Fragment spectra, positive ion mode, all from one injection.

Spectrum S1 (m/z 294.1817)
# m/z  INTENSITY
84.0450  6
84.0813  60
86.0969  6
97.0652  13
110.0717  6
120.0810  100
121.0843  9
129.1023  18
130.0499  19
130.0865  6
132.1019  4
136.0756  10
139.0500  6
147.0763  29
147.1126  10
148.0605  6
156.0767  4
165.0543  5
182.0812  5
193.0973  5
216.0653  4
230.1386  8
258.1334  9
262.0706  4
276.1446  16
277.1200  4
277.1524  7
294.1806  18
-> C15H24N3O3+; most likely C15H23N3O3 as [M+H]+. No structure assigned. Class: Carboxylic acids and derivatives. (p = 0.95). Observed at 0.5 min.
Assigned peaks: m/z 84.0450 C4H6NO+ | m/z 84.0813 C5H10N+ | m/z 86.0969 C5H12N+ | m/z 97.0652 C6H9O+ | m/z 110.0717 C5H8N3+ | m/z 120.0810 C8H10N+ | m/z 129.1023 C6H13N2O+ | m/z 130.0499 C5H8NO3+ | m/z 130.0865 C6H12NO2+ | m/z 136.0756 C8H10NO+ | m/z 139.0500 C6H7N2O2+ | m/z 147.0763 C5H11N2O3+ | m/z 147.1126 C6H15N2O2+ | m/z 156.0767 C6H10N3O2+ | m/z 165.0543 C9H9O3+ | m/z 182.0812 C9H12NO3+ | m/z 193.0973 C10H13N2O2+ | m/z 294.1806 precursor
Chance of each structure for C15H23N3O3 [M+H]+: 0.47 Lysylphenylalanine, NCCCCC(N)C(=O)NC(Cc1ccccc1)C(=O)O | 0.11 phenylalanyllysine, NCCCCC(NC(=O)C(N)Cc1ccccc1)C(=O)O | 0.42 none of these

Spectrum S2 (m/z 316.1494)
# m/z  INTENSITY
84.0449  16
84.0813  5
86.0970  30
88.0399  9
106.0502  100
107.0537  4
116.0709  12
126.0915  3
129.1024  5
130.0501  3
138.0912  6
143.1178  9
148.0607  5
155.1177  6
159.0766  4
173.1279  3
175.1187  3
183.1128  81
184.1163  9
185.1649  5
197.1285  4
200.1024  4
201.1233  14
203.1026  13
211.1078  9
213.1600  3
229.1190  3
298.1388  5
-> Composition C13H22N3O6+; not identified further. (p = 0.93). Observed at 0.6 min.
Assigned peaks: m/z 84.0449 C4H6NO+ | m/z 84.0813 C5H10N+ | m/z 86.0970 C5H12N+ | m/z 88.0399 C3H6NO2+ | m/z 106.0502 C3H8NO3+ | m/z 116.0709 C5H10NO2+ | m/z 129.1024 C6H13N2O+ | m/z 138.0912 C8H12NO+ | m/z 143.1178 C7H15N2O+ | m/z 148.0607 C5H10NO4+ | m/z 155.1177 C8H15N2O+ | m/z 183.1128 C9H15N2O2+ | m/z 185.1649 C10H21N2O+ | m/z 197.1285 C10H17N2O2+ | m/z 200.1024 C8H14N3O3+ | m/z 201.1233 C9H17N2O3+ | m/z 203.1026 C8H15N2O4+ | m/z 211.1078 C10H15N2O3+ | m/z 298.1388 C13H20N3O5+ (loss of H2O)

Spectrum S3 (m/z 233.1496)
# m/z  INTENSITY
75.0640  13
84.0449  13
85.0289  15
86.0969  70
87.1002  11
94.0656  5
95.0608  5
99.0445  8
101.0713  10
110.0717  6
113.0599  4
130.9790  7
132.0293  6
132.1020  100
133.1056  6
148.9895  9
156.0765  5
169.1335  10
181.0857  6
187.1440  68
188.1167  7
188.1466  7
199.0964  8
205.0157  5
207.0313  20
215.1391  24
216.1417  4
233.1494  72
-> C10H21N2O4+; most likely C10H20N2O4 as [M+H]+. No structure assigned. Class: Carboxylic acids and derivatives. (p = 0.99). Observed at 0.7 min.
Assigned peaks: m/z 84.0449 C4H6NO+ | m/z 85.0289 C4H5O2+ | m/z 86.0969 C5H12N+ | m/z 94.0656 C6H8N+ | m/z 95.0608 C5H7N2+ | m/z 99.0445 C5H7O2+ | m/z 101.0713 C4H9N2O+ | m/z 113.0599 C6H9O2+ | m/z 132.0293 C4H6NO4+ | m/z 132.1020 C6H14NO2+ | m/z 169.1335 C9H17N2O+ (loss of CH2O2 + H2O) | m/z 187.1440 C9H19N2O2+ (loss of CH2O2) | m/z 215.1391 C10H19N2O3+ (loss of H2O) | m/z 233.1494 precursor

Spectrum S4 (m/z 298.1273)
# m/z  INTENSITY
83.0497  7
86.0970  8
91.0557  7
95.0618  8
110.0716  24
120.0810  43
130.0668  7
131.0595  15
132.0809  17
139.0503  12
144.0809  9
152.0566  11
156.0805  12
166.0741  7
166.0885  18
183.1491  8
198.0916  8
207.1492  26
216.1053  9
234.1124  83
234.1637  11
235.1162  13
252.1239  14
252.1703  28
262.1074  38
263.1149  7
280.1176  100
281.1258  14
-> C14H20NO6+; most likely C14H19NO6 as [M+H]+. No structure assigned. Class: Carboxylic acids and derivatives. (p = 0.92). Observed at 0.7 min.
Assigned peaks: m/z 83.0497 C5H7O+ | m/z 86.0970 C5H12N+ | m/z 120.0810 C8H10N+ | m/z 132.0809 C9H10N+ | m/z 144.0809 C10H10N+ | m/z 156.0805 C11H10N+ | m/z 198.0916 C13H12NO+ | m/z 234.1124 C13H16NO3+ (loss of CH2O2 + H2O) | m/z 252.1239 C13H18NO4+ (loss of CH2O2) | m/z 262.1074 C14H16NO4+ (loss of 2 H2O) | m/z 280.1176 C14H18NO5+ (loss of H2O) | m/z 281.1258 C14H19NO5+•
Chance of each structure for C14H19NO6 [M+H]+: 0.24 O=C(O)C(Cc1ccccc1)NCC1(O)OCC(O)C1O | 0.19 O=C(O)C(Cc1ccccc1)NCC(=O)C(O)C(O)CO | 0.57 none of these

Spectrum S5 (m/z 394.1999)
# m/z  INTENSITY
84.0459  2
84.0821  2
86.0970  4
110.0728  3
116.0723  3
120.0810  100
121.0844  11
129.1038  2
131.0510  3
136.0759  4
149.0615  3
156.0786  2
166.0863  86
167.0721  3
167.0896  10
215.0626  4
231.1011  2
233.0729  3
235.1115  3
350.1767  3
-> C19H28N3O6+; most likely C19H27N3O6 as [M+H]+. No structure assigned. (p = 0.98). Observed at 0.7 min.
Assigned peaks: m/z 120.0810 C8H10N+ | m/z 136.0759 C8H10NO+ | m/z 166.0863 C9H12NO2+

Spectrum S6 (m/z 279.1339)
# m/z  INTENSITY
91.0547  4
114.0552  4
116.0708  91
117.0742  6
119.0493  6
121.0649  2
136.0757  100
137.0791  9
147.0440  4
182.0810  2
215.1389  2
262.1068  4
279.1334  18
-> Level 2: tyrosyl-proline | C14H18N2O4 | [M+H]+ | NC(Cc1ccc(O)cc1)C(=O)N1CCCC1C(=O)O. Compound class: Carboxylic acids and derivatives. Observed at 0.7 min.
Assigned peaks: m/z 91.0547 C7H7+ benzyl/tropylium | m/z 114.0552 C5H8NO2+ (piece *N1CCCC1C(=O)O) | m/z 116.0708 C5H10NO2+ (piece *N1CCCC1C(=O)O) | m/z 119.0493 C8H7O+ | m/z 121.0649 C8H9O+ | m/z 136.0757 C8H10NO+ tyrosine immonium | m/z 147.0440 C9H7O2+ | m/z 262.1068 C14H16NO4+ (loss of NH3) | m/z 279.1334 precursor

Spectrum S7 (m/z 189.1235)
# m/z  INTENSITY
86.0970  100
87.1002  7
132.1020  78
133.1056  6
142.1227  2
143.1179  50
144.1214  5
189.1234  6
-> Composition C8H17N2O3+; not identified further. Class: Carboxylic acids and derivatives. (p = 1.00). Observed at 0.7 min.
Assigned peaks: m/z 86.0970 C5H12N+ | m/z 132.1020 C6H14NO2+ (loss of C2H3NO) | m/z 143.1179 C7H15N2O+ (loss of CH2O2) | m/z 189.1234 precursor

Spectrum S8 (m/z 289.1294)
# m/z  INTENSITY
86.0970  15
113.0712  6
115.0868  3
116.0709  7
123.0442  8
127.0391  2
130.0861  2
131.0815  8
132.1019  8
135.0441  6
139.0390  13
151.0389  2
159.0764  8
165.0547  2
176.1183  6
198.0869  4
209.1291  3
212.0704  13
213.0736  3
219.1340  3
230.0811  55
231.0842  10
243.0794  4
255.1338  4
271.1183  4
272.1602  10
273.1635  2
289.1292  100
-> Composition C14H17N4O3+; not identified further. (p = 0.93). Observed at 0.8 min.
Assigned peaks: m/z 86.0970 C5H12N+ | m/z 113.0712 C5H9N2O+ | m/z 115.0868 C5H11N2O+ | m/z 116.0709 C5H10NO2+ | m/z 123.0442 C7H7O2+ | m/z 131.0815 C5H11N2O2+ | m/z 135.0441 C8H7O2+ | m/z 139.0390 C7H7O3+ | m/z 151.0389 C8H7O3+ | m/z 159.0764 C6H11N2O3+ | m/z 176.1183 C10H14N3+ | m/z 198.0869 C8H12N3O3+ (loss of C6H5N) | m/z 212.0704 C13H10NO2+ (loss of CH7N3O) | m/z 230.0811 C13H12NO3+ (loss of CH5N3) | m/z 271.1183 C14H15N4O2+ (loss of H2O) | m/z 289.1292 precursor

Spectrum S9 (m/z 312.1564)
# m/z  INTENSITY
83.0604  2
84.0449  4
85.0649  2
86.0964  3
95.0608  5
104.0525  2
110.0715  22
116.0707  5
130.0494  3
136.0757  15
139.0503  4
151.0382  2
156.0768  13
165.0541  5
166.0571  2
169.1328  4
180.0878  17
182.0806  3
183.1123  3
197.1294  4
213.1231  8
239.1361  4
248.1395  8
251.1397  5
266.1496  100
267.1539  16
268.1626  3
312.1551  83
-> C14H22N3O5+; most likely C14H21N3O5 as [M+H]+. No structure assigned. Class: Carboxylic acids and derivatives. (p = 0.94). Observed at 0.8 min.
Assigned peaks: m/z 84.0449 C4H6NO+ | m/z 95.0608 C5H7N2+ | m/z 110.0715 C5H8N3+ | m/z 116.0707 C5H10NO2+ | m/z 136.0757 C8H10NO+ | m/z 139.0503 C6H7N2O2+ | m/z 156.0768 C6H10N3O2+ | m/z 165.0541 C9H9O3+ | m/z 169.1328 C9H17N2O+ | m/z 180.0878 C6H14NO5+ | m/z 197.1294 C10H17N2O2+ | m/z 213.1231 C10H17N2O3+ (loss of C4H5NO2) | m/z 248.1395 C13H18N3O2+ (loss of CH2O2 + H2O) | m/z 251.1397 C13H19N2O3+ (loss of CH3NO2) | m/z 266.1496 C13H20N3O3+ (loss of CH2O2) | m/z 312.1551 precursor
Chance of each structure for C14H21N3O5 [M+H]+: 0.16 O=C(O)CCCCCCC(=O)NC(Cc1cnc[nH]1)C(=O)O (in silico) | 0.84 none of these

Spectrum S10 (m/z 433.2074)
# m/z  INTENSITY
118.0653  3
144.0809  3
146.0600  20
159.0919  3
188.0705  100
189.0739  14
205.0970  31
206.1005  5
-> C21H29N4O6+; most likely C21H28N4O6 as [M+H]+. No structure assigned. (p = 0.98). Observed at 0.9 min.
Assigned peaks: m/z 146.0600 C9H8NO+ | m/z 188.0705 C11H10NO2+ | m/z 205.0970 C11H13N2O2+

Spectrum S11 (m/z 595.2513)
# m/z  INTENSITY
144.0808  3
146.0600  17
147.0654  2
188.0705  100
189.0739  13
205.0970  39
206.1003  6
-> No confident match or formula. Observed at 0.9 min.

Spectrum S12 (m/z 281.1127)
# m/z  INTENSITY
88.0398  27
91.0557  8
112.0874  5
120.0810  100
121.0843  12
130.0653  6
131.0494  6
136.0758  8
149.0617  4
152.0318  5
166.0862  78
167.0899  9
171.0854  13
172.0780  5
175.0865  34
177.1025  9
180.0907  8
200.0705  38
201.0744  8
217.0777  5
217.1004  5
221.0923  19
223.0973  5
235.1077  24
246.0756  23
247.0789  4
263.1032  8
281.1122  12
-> C13H16N2O5, seen as [M+H]+. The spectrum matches Asp-Phe, NC(CC(=O)O)C(O)=NC(Cc1ccccc1)C(=O)O (MSI level 2). Compound class: Carboxylic acids and derivatives. Observed at 1.0 min.
Assigned peaks: m/z 88.0398 C3H6NO2+ | m/z 120.0810 C8H10N+ phenylalanine immonium | m/z 130.0653 C9H8N+ | m/z 131.0494 C9H7O+ | m/z 166.0862 C9H12NO2+ | m/z 175.0865 C10H11N2O+ | m/z 200.0705 C12H10NO2+ (loss of CH7NO3) | m/z 221.0923 C11H13N2O3+ (piece *C(N)C(O)=NC(Cc1ccccc1)C(=O)O) | m/z 235.1077 C12H15N2O3+ (loss of CH2O2) | m/z 246.0756 C13H12NO4+ (loss of H2O + NH3) | m/z 263.1032 C13H15N2O4+ (loss of H2O) | m/z 281.1122 precursor

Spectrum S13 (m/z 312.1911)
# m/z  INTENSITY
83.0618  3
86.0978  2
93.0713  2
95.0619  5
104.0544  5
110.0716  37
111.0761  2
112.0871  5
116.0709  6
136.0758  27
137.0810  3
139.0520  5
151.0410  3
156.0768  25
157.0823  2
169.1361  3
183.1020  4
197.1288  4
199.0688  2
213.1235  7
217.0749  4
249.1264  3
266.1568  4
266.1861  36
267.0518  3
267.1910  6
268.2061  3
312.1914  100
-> C15H26N3O4+; most likely C15H25N3O4 as [M+H]+. No structure assigned. Class: Carboxylic acids and derivatives. (p = 0.77). Observed at 1.0 min.
Assigned peaks: m/z 110.0716 C5H8N3+ | m/z 112.0871 C5H10N3+ | m/z 116.0709 C5H10NO2+ | m/z 136.0758 C8H10NO+ | m/z 156.0768 C6H10N3O2+ | m/z 183.1020 C10H15O3+ | m/z 197.1288 C10H17N2O2+ | m/z 213.1235 C10H17N2O3+ (loss of C5H9NO) | m/z 266.1861 C14H24N3O2+ (loss of CH2O2) | m/z 312.1914 precursor

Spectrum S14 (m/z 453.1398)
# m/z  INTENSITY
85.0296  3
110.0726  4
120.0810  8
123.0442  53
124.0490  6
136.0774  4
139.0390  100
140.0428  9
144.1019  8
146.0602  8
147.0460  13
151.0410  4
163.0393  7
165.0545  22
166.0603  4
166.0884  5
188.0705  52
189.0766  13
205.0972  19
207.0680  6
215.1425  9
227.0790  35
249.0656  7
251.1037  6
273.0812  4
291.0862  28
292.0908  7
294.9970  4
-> C21H25O11+; most likely C21H24O11 as [M+H]+. No structure assigned. Class: Flavonoids. (p = 0.93). Observed at 1.0 min.
Assigned peaks: m/z 123.0442 C7H7O2+ | m/z 139.0390 C7H7O3+ | m/z 163.0393 C9H7O3+ | m/z 165.0545 C9H9O3+ | m/z 215.1425 C15H19O+ | m/z 291.0862 C15H15O6+
Chance of each structure for C21H24O11 [M+H]+: 0.50 Catechin 7-O-glucopyranoside, OCC1OC(Oc2cc(O)c3c(c2)OC(c2ccc(O)c(O)c2)C(O)C3)C(O)C(O)C1O | 0.17 Catechin-5-O-glucoside, OCC1OC(Oc2cc(O)cc3c2CC(O)C(c2ccc(O)c(O)c2)O3)C(O)C(O)C1O | 0.07 Catechin 4'-O-glucopyranoside, OCC1OC(Oc2ccc(C3Oc4cc(O)cc(O)c4CC3O)cc2O)C(O)C(O)C1O | 0.05 Catechin 3'-glucoside, OCC1OC(Oc2cc(C3Oc4cc(O)cc(O)c4CC3O)ccc2O)C(O)C(O)C1O | 0.21 none of these

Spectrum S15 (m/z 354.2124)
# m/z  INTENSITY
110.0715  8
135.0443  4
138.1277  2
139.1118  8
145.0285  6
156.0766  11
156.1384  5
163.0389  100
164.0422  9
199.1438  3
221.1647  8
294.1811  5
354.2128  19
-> Not annotated. Observed at 1.0 min.

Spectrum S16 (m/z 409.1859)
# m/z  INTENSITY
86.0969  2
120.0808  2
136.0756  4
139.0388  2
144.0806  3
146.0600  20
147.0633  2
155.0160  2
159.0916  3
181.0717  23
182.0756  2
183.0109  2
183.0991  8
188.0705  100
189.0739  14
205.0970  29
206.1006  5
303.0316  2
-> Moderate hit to Tryptophan, NC(Cc1c[nH]c2ccccc12)C(=O)O; C11H12N2O2 as [2M+H]+. The formula is firmer than the structure. Belongs to Indoles and derivatives. Observed at 1.1 min.
Assigned peaks: m/z 144.0806 C10H10N+ | m/z 146.0600 C9H8NO+ | m/z 159.0916 C10H11N2+ | m/z 188.0705 C11H10NO2+ | m/z 205.0970 C11H13N2O2+

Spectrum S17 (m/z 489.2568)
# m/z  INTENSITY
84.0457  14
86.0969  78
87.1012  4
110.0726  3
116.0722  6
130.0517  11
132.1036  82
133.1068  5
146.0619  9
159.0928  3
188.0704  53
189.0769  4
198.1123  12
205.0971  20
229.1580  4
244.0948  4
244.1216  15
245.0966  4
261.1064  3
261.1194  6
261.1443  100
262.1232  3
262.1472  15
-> Unknown. Observed at 1.1 min.

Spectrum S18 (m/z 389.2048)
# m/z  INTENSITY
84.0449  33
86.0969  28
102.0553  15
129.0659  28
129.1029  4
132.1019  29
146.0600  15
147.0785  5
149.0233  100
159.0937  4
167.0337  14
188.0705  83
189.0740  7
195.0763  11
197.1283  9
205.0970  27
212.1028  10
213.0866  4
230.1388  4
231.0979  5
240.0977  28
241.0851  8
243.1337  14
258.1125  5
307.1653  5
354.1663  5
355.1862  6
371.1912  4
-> C16H29N4O7+; most likely C16H28N4O7 as [M+H]+. No structure assigned. (p = 0.91). Observed at 1.1 min.
Assigned peaks: m/z 84.0449 C4H6NO+ | m/z 86.0969 C5H12N+ | m/z 102.0553 C4H8NO2+ | m/z 129.0659 C5H9N2O2+ | m/z 132.1019 C6H14NO2+ | m/z 146.0600 C9H8NO+ | m/z 149.0233 C8H5O3+ | m/z 167.0337 C8H7O4+ | m/z 188.0705 C11H10NO2+ | m/z 195.0763 C9H11N2O3+ | m/z 197.1283 C10H17N2O2+ | m/z 205.0970 C11H13N2O2+ | m/z 212.1028 C9H14N3O3+ | m/z 231.0979 C9H15N2O5+ | m/z 240.0977 C10H14N3O4+ | m/z 243.1337 C11H19N2O4+ | m/z 258.1125 C15H16NO3+ | m/z 354.1663 C16H24N3O6+ (loss of H2O + NH3) | m/z 371.1912 C16H27N4O6+ (loss of H2O)
Chance of each structure for C16H28N4O7 [M+H]+: 0.17 Glu-Gln-Leu, CC(C)CC(NC(=O)C(CCC(N)=O)NC(=O)C(N)CCC(=O)O)C(=O)O | 0.06 Gln-Glu-Leu, CC(C)CC(NC(=O)C(CCC(=O)O)NC(=O)C(N)CCC(N)=O)C(=O)O | 0.04 Glu-Gln-Ile, CCC(C)C(NC(=O)C(CCC(N)=O)NC(=O)C(N)CCC(=O)O)C(=O)O | 0.73 none of these

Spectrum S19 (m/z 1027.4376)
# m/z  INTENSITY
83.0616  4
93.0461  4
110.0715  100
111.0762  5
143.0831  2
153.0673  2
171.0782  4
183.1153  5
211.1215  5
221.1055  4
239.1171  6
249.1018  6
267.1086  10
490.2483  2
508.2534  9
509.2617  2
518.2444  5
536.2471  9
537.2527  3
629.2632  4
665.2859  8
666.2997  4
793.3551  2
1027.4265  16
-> Unassigned. Observed at 1.1 min.

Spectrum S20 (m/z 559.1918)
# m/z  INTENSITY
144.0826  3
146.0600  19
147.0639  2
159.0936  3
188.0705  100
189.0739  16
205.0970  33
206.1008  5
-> Unassigned. Observed at 1.2 min.

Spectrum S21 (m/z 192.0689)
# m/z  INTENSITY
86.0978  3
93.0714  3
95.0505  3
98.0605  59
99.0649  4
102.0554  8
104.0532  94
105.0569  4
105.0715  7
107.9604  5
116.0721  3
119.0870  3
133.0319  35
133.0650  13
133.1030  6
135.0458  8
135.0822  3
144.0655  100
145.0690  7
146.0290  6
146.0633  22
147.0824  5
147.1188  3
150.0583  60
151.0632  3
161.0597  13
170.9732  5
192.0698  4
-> N-acetyl-dl-methionine, C7H13NO3S, [M+H]+, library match (level 2). SMILES CSCCC(N=C(C)O)C(=O)O Could also be CCCC(=O)NC(CS)C(=O)O. Class: Organic acids and derivatives > Carboxylic acids and derivatives. Observed at 1.2 min.
Assigned peaks: m/z 98.0605 C5H8NO+ (loss of C2H6O2S) | m/z 102.0554 C4H8NO2+ (loss of C3H6OS) | m/z 104.0532 C4H10NS+ (loss of C3H4O3) | m/z 133.0319 C5H9O2S+ (loss of C2H5NO) | m/z 144.0655 C6H10NO3+ (loss of CH4S) | m/z 146.0633 C6H12NOS+ (loss of CH2O2) | m/z 150.0583 C5H12NO2S+ (loss of C2H2O) | m/z 192.0698 precursor

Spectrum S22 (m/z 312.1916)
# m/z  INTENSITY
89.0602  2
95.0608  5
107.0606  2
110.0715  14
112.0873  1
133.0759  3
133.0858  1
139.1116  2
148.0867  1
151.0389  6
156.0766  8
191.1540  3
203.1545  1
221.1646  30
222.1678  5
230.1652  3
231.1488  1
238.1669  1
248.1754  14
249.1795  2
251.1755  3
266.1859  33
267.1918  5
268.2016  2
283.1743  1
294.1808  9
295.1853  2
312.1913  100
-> C15H26N3O4+; most likely C15H25N3O4 as [M+H]+. No structure assigned. Class: Carboxylic acids and derivatives. (p = 0.87). Observed at 1.6 min.
Assigned peaks: m/z 95.0608 C5H7N2+ | m/z 107.0606 C6H7N2+ | m/z 110.0715 C5H8N3+ | m/z 112.0873 C5H10N3+ | m/z 133.0759 C8H9N2+ | m/z 139.1116 C9H15O+ | m/z 148.0867 C8H10N3+ | m/z 151.0389 C8H7O3+ | m/z 156.0766 C6H10N3O2+ | m/z 191.1540 C12H19N2+ | m/z 221.1646 C13H21N2O+ (loss of C2H5NO3) | m/z 230.1652 C14H20N3+ (loss of CH6O4) | m/z 231.1488 C14H19N2O+ (loss of CH7NO3) | m/z 248.1754 C14H22N3O+ (loss of CH2O2 + H2O) | m/z 251.1755 C14H23N2O2+ (loss of CH3NO2) | m/z 266.1859 C14H24N3O2+ (loss of CH2O2) | m/z 268.2016 C14H26N3O2+ (loss of CO2) | m/z 294.1808 C15H24N3O3+ (loss of H2O) | m/z 312.1913 precursor

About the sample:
Listed for the study as a whole: Homo sapiens, environmental samples
Mass spectrometer: Orbitrap (Q-Exactive)
Preparation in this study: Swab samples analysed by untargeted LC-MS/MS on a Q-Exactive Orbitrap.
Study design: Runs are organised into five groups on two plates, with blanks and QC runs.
Run details: material: swab
